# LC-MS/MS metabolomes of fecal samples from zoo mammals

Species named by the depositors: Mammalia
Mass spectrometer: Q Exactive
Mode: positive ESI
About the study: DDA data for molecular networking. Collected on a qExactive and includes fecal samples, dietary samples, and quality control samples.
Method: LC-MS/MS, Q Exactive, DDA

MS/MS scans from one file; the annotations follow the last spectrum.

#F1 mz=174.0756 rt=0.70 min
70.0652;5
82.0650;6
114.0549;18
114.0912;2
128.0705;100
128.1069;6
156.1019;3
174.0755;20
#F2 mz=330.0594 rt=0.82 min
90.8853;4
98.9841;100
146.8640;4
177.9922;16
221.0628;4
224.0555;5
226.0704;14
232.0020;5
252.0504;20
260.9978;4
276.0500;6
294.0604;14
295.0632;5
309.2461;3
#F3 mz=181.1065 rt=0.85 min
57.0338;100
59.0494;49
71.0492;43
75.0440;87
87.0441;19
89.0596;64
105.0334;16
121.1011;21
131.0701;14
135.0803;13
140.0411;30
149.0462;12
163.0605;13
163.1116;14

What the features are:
F1 (174.0756): C7H12NO4+; most likely C7H11NO4 as [M+H]+. No structure assigned. Class: Carboxylic acids and derivatives.
Peaks: 174.0755 C7H12NO4+ precursor; 128.0705 C6H10NO2+ (CH2O2 lost); 114.0549 C5H8NO2+ (C2H4O2 lost); 82.0650 C5H8N+ (C2H4O4 lost); 70.0652 C4H8N+
F2 (330.0594): No confident match or formula.
F3 (181.1065): C7H17O5+; most likely C7H16O5 as [M+H]+. No structure assigned.
Ranked candidates for C7H16O5 [M+H]+: 3-(2-hydroxy-3-methoxypropoxy)propane-1,2-diol, COCC(O)COCC(O)CO 11%; 3-[(2S)-3-hydroxy-2-methoxypropoxy]propane-1,2-diol, COC(CO)COCC(O)CO 8%; COCC(CO)OC(CO)CO (in silico) 3%; something else 78%
Peaks: 131.0701 C6H11O3+ (CH6O2 lost); 89.0596 C4H9O2+ (C3H8O3 lost); 87.0441 C4H7O2+ (C3H10O3 lost); 75.0440 C3H7O2+; 71.0492 C4H7O+; 59.0494 C3H7O+; 57.0338 C3H5O+
